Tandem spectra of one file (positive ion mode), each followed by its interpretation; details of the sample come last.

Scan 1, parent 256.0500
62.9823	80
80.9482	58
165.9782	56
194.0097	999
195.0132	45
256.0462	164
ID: No confident match or formula. RT 858 s.

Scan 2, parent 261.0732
57.0705	114	C4H9+
62.9823	48
71.0859	124	C5H11+ (C7H3NaO5 lost)
113.0575	148	C4H10NaO2+ (C8H4O3 lost)
121.0288	32
149.0236	768	C8H5O3+ (C4H9NaO2 lost)
171.0060	33
261.0737	999	C12H14NaO5+ precursor
ID: C12H14NaO5+; most likely C12H14O5 as [M+Na]+. No structure assigned. Class: Benzene and substituted derivatives. RT 805 s.
Structure candidates for C12H14O5 [M+Na]+, most likely first: 2-butylperoxycarbonylbenzoic acid, CCCCOOC(=O)c1ccccc1C(=O)O 0.30; other 0.70

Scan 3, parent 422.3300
57.0705	132	C4H9+
62.9823	120
71.0860	197	C5H11+
149.0237	999	C8H5O3+
156.9488	63
167.0345	153	C8H7O4+
184.9800	54
422.3360	54
ID: C25H44NO4+; most likely C25H40O4 as [M+NH4]+. No structure assigned. Class: Benzene and substituted derivatives. RT 821 s.

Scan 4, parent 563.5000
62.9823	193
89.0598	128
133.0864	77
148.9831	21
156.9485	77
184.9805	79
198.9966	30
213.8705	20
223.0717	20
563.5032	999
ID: No annotation. RT 795 s.

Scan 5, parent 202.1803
62.0606	168	C2H8NO+ (C9H16O lost)
85.0650	27	C5H9O+ (C6H15NO lost)
102.0916	519	C5H12NO+ (C6H12O lost)
123.1170	25	C9H15+ (C2H9NO2 lost)
202.1806	999	C11H24NO2+ precursor
ID: C11H23NO2, seen as [M+H]+. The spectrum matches 4-Hydroxy-1-(2-hydroxyethyl)-2,2,6,6-tetramethylpiperidine, CC1(C)CC(O)CC(C)(C)N1CCO (MSI level 2). RT 849 s.

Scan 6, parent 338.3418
57.0705	94	C4H9+
62.9823	117
69.0704	92	C5H9+
83.0858	110	C6H11+
88.0760	72	C4H10NO+
95.0857	68	C7H11+
97.1014	80	C7H13+
156.9490	101
256.2640	967	C16H34NO+ (C6H10 lost)
338.3425	999	C22H44NO+ precursor
ID: C22H44NO+; most likely C22H43NO as [M+H]+. No structure assigned. RT 846 s.
Structure candidates for C22H43NO [M+H]+, most likely first: N-cyclohexylhexadecanamide, CCCCCCCCCCCCCCCC(=O)NC1CCCCC1 0.15; other 0.85

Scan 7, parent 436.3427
57.0704	113	C4H9+
62.9823	436
71.0859	253	C5H11+
113.0599	48	C6H9O2+
149.0236	999	C8H5O3+
156.9488	422
167.0346	206	C8H7O4+
184.9804	114
318.9387	120
436.3480	109	C26H46NO4+ precursor
ID: Ion formula C26H46NO4+; adduct and structure open. Class: Benzene and substituted derivatives. RT 832 s.
Structure candidates for C26H42O4 [M+NH4]+, most likely first: Diisononyl phthalate, CC(C)CCCCCCOC(=O)c1ccccc1C(=O)OCCCCCCC(C)C 0.34; Dinonyl phthalate, CCCCCCCCCOC(=O)c1ccccc1C(=O)OCCCCCCCCC 0.05; Octyl decyl phthalate, CCCCCCCCCCOC(=O)c1ccccc1C(=O)OCCCCCCCC 0.04; other 0.57

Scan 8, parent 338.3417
57.0704	78	C4H9+
62.9822	121
69.0703	92	C5H9+
83.0858	150	C6H11+
95.0856	72	C7H11+
97.1014	83	C7H13+
156.9490	73
184.9798	91
256.2638	999	C16H34NO+ (C6H10 lost)
338.3425	935	C22H44NO+ precursor
ID: C22H44NO+; most likely C22H43NO as [M+H]+. No structure assigned. RT 816 s.
Structure candidates for C22H43NO [M+H]+, most likely first: N-cyclohexylhexadecanamide, CCCCCCCCCCCCCCCC(=O)NC1CCCCC1 0.42; other 0.58

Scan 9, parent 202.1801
62.0605	182	C2H8NO+ (C9H16O lost)
85.0650	29	C5H9O+ (C6H15NO lost)
102.0915	535	C5H12NO+ (C6H12O lost)
123.1170	27	C9H15+ (C2H9NO2 lost)
202.1804	999	C11H24NO2+ precursor
ID: 4-Hydroxy-1-(2-hydroxyethyl)-2,2,6,6-tetramethylpiperidine, C11H23NO2, [M+H]+, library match (level 2). SMILES OC1CC(C)(C)N(CCO)C(C)(C)C1. RT 788 s.

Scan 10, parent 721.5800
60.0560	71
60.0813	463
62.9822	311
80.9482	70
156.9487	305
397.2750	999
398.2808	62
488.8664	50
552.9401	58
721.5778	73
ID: No confident match or formula. RT 827 s.

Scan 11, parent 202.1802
62.0605	190	C2H8NO+ (C9H16O lost)
85.0649	31	C5H9O+ (C6H15NO lost)
102.0915	528	C5H12NO+ (C6H12O lost)
123.1170	29	C9H15+ (C2H9NO2 lost)
202.1804	999	C11H24NO2+ precursor
ID: Level 2: 4-Hydroxy-1-(2-hydroxyethyl)-2,2,6,6-tetramethylpiperidine | C11H23NO2 | [M+H]+ | CC1(C)CC(O)CC(C)(C)N1CCO. RT 818 s.

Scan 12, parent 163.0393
62.9823	99
79.0546	24	C6H7+ (C3O3 lost)
95.0494	36
102.0916	8
103.0393	10
105.0338	67	C7H5O+ (C2H2O2 lost)
107.0494	14	C7H7O+ (C2O2 lost)
133.0287	159	C8H5O2+ (CH2O lost)
135.0444	124	C8H7O2+ (CO lost)
163.0394	999	C9H7O3+ precursor
ID: Ion formula C9H7O3+; adduct and structure open. RT 859 s.

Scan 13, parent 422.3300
57.0705	110	C4H9+
62.9823	102
71.0859	191	C5H11+
146.9818	43
149.0237	999	C8H5O3+
150.0274	47
167.0344	148	C8H7O4+
184.9804	66
ID: C25H44NO4+; most likely C25H40O4 as [M+NH4]+. No structure assigned. RT 790 s.

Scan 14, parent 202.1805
56.9654	25
62.0606	156	C2H8NO+ (C9H16O lost)
84.9601	35
85.0650	31	C5H9O+ (C6H15NO lost)
102.0916	480	C5H12NO+ (C6H12O lost)
123.1171	24	C9H15+ (C2H9NO2 lost)
142.0870	22
146.9969	21
189.0073	52
202.1806	999	C11H24NO2+ precursor
ID: Neutral formula C11H23NO2 ([M+H]+); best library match 4-Hydroxy-1-(2-hydroxyethyl)-2,2,6,6-tetramethylpiperidine, SMILES CC1(C)CC(O)CC(C)(C)N1CCO. RT 879 s.

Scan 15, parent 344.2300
57.0703	75	C4H9+
58.0656	44
62.9823	339
89.0600	999	C4H9O2+
133.0863	626	C6H13O3+
156.9492	147
177.1129	120	C8H17O4+ (C6H17NO4 lost)
240.2327	892
241.2366	293
327.2021	225	C14H31O8+ (NH3 lost)
ID: heptaethylene glycol, OCCOCCOCCOCCOCCOCCOCCO or a close isomer (C14H30O8, [M+NH4]+). Class: Organooxygen compounds. RT 867 s.
Structure candidates for C14H30O8 [M+NH4]+, most likely first: heptaethylene glycol, OCCOCCOCCOCCOCCOCCOCCO 0.46; other 0.54

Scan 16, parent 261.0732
57.0705	139	C4H9+
62.9823	58
71.0859	118	C5H11+ (C7H3NaO5 lost)
113.0575	140	C4H10NaO2+ (C8H4O3 lost)
121.0286	36
149.0237	830	C8H5O3+ (C4H9NaO2 lost)
171.0053	40
261.0739	999	C12H14NaO5+ precursor
ID: C12H14NaO5+; most likely C12H14O5 as [M+Na]+. No structure assigned. Class: Benzene and substituted derivatives. RT 835 s.
Structure candidates for C12H14O5 [M+Na]+, most likely first: 2-butylperoxycarbonylbenzoic acid, CCCCOOC(=O)c1ccccc1C(=O)O 0.30; other 0.70

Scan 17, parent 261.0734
57.0705	126	C4H9+
62.9823	46
71.0860	121	C5H11+ (C7H3NaO5 lost)
113.0575	144	C4H10NaO2+ (C8H4O3 lost)
121.0287	32
149.0238	766	C8H5O3+ (C4H9NaO2 lost)
171.0054	35
261.0739	999	C12H14NaO5+ precursor
ID: C12H14NaO5+; most likely C12H14O5 as [M+Na]+. No structure assigned. RT 774 s.
Structure candidates for C12H14O5 [M+Na]+, most likely first: 2-butylperoxycarbonylbenzoic acid, CCCCOOC(=O)c1ccccc1C(=O)O 0.30; other 0.70

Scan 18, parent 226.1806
81.0702	338	C6H9+ (C7H15NO2 lost)
83.0858	365	C6H11+ (C7H13NO2 lost)
95.0857	318	C7H11+ (C6H13NO2 lost)
100.1122	499	C6H14N+ (C7H10O2 lost)
107.0858	255	C8H11+ (C5H13NO2 lost)
121.1014	225	C9H13+ (C4H11NO2 lost)
144.9981	220
163.1488	358	C12H19+ (CH5NO2 lost)
180.1751	828	C12H22N+ (CH2O2 lost)
226.1807	999	C13H24NO2+ precursor
ID: Ion formula C13H24NO2+; adduct and structure open. RT 886 s.

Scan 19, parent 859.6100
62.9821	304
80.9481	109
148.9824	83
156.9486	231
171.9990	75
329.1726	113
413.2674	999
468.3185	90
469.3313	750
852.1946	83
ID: Not annotated. RT 807 s.

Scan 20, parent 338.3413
57.0705	104	C4H9+
62.9823	113
69.0702	98	C5H9+
83.0858	137	C6H11+
88.0759	70	C4H10NO+
95.0858	70	C7H11+
97.1014	87	C7H13+
184.9800	113
256.2639	965	C16H34NO+ (C6H10 lost)
338.3423	999	C22H44NO+ precursor
ID: C22H44NO+; most likely C22H43NO as [M+H]+. No structure assigned. RT 786 s.
Structure candidates for C22H43NO [M+H]+, most likely first: N-cyclohexylhexadecanamide, CCCCCCCCCCCCCCCC(=O)NC1CCCCC1 0.19; other 0.81

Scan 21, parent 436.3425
57.0705	195	C4H9+
62.9823	296
71.0859	195	C5H11+
80.9482	77
89.0599	73
149.0236	999	C8H5O3+
156.9488	108
167.0341	178	C8H7O4+
184.9801	154
436.3460	103	C26H46NO4+ precursor
ID: Ion formula C26H46NO4+; adduct and structure open. Class: Benzene and substituted derivatives. RT 802 s.

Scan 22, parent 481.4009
58.0657	999	C3H8N+
62.9823	259
81.0702	97	C6H9+
84.0810	99	C5H10N+
123.1170	112	C9H15+
140.1436	526	C9H18N+
156.9487	269
342.2646	89	C19H36NO4+ (C9H17N lost)
413.2673	80
481.4017	710	C28H53N2O4+ precursor
ID: C28H53N2O4+; most likely C28H52N2O4 as [M+H]+. No structure assigned. Class: Fatty Acyls. RT 860 s.
Structure candidates for C28H52N2O4 [M+H]+, most likely first: Bis(2,2,6,6-tetramethyl-4-piperidyl)sebacate, CC1(C)CC(OC(=O)CCCCCCCCC(=O)OC2CC(C)(C)NC(C)(C)C2)CC(C)(C)N1 0.30; other 0.70

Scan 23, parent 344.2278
62.9823	219
80.9482	53
89.0599	999	C4H9O2+
133.0862	669	C6H13O3+
170.9644	60
177.1125	139	C8H17O4+ (C6H17NO4 lost)
184.9797	63
240.2324	230
241.2359	53
327.2019	241	C14H31O8+ (NH3 lost)
ID: C14H30O8, seen as [M+NH4]+; assigned to heptaethylene glycol, OCCOCCOCCOCCOCCOCCOCCO. Class: Organooxygen compounds. RT 779 s.
Structure candidates for C14H30O8 [M+NH4]+, most likely first: heptaethylene glycol, OCCOCCOCCOCCOCCOCCOCCO 0.92; other 0.08

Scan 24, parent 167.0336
120.0810	74
148.0760	122
149.0237	999	C8H5O3+ (H2O lost)
151.9396	91
153.9372	97
ID: C8H7O4+; most likely C8H6O4 as [M+H]+. No structure assigned. RT 828 s.

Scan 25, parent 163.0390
62.9822	126
79.0545	20	C6H7+ (C3O3 lost)
90.9034	46
95.0493	38
105.0336	59	C7H5O+ (C2H2O2 lost)
131.9300	29
133.0285	153	C8H5O2+ (CH2O lost)
135.0442	118	C8H7O2+ (CO lost)
149.9406	85
163.0392	999	C9H7O3+ precursor
ID: Ion formula C9H7O3+; adduct and structure open. RT 798 s.

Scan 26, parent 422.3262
57.0705	122	C4H9+
62.9823	113
71.0860	170	C5H11+
149.0237	999	C8H5O3+
156.9487	100
167.0343	142	C8H7O4+
ID: C25H44NO4+; most likely C25H40O4 as [M+NH4]+. No structure assigned. Class: Benzene and substituted derivatives. RT 851 s.

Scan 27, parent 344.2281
62.9823	462
89.0599	999	C4H9O2+
133.0861	697	C6H13O3+
156.9488	195
177.1126	155	C8H17O4+ (C6H17NO4 lost)
232.9804	67
240.2322	201
241.2356	72
272.9727	116
327.2021	252	C14H31O8+ (NH3 lost)
ID: C14H30O8, seen as [M+NH4]+; assigned to heptaethylene glycol, OCCOCCOCCOCCOCCOCCOCCO. Class: Organooxygen compounds. RT 820 s.
Structure candidates for C14H30O8 [M+NH4]+, most likely first: heptaethylene glycol, OCCOCCOCCOCCOCCOCCOCCO 0.90; other 0.10

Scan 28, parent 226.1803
81.0702	344	C6H9+ (C7H15NO2 lost)
83.0858	434	C6H11+ (C7H13NO2 lost)
90.9769	247
95.0857	324	C7H11+ (C6H13NO2 lost)
97.1013	233	C7H13+ (C6H11NO2 lost)
100.1122	673
107.0858	217	C8H11+ (C5H13NO2 lost)
163.1484	380	C12H19+ (CH5NO2 lost)
180.1750	793	C12H22N+ (CH2O2 lost)
226.1807	999	C13H24NO2+ precursor
ID: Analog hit: FA 13:1;O2 | [M+H-H2O]+ | delta -0.9840 | +HN -O. Ion formula C13H24NO2+. The formula is firmer than the structure. RT 824 s.

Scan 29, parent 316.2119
62.0606	56	C2H8NO+
81.0702	56	C6H9+
102.0916	999	C5H12NO+
123.1171	215	C9H15+ (C7H15NO5 lost)
316.2126	359	C16H30NO5+ precursor
ID: C16H30NO5+; most likely C16H29NO5 as [M+H]+. No structure assigned. Class: Fatty Acyls. RT 853 s.
Structure candidates for C16H29NO5 [M+H]+, most likely first: COC(=O)CCC(=O)OCCN1C(C)(C)CC(O)CC1(C)C 0.11; CC1(C)CC(OC(=O)CCCC(=O)O)CC(C)(C)N1CCO (in silico) 0.03; COC(=O)CCC(=O)OC1CC(C)(C)N(CCO)C(C)(C)C1 (in silico) 0.03; other 0.83

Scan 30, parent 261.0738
57.0705	62	C4H9+
62.9822	40
71.0860	49	C5H11+ (C7H3NaO5 lost)
113.0575	134	C4H10NaO2+ (C8H4O3 lost)
149.0237	357	C8H5O3+ (C4H9NaO2 lost)
171.0063	34
189.0165	34	C8H6NaO4+ (C4H8O lost)
218.9657	18
243.0633	28	C12H12NaO4+ (H2O lost)
261.0738	999	C12H14NaO5+ precursor
ID: C12H14NaO5+; most likely C12H14O5 as [M+Na]+. No structure assigned. Class: Benzene and substituted derivatives. RT 865 s.
Structure candidates for C12H14O5 [M+Na]+, most likely first: 2-butylperoxycarbonylbenzoic acid, CCCCOOC(=O)c1ccccc1C(=O)O 0.19; other 0.81

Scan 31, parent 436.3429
57.0705	150	C4H9+
62.9824	165
71.0860	186	C5H11+
89.0603	43
113.0599	59	C6H9O2+
149.0237	999	C8H5O3+
156.9488	58
167.0345	147	C8H7O4+
184.9805	60
232.9819	44
ID: Ion formula C26H46NO4+; adduct and structure open. Class: Benzene and substituted derivatives. RT 772 s.

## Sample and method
Mass spectrometer: Q Exactive
Run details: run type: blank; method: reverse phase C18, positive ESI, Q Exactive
Title: ABX 3D Mouse Plates 1-16
MassIVE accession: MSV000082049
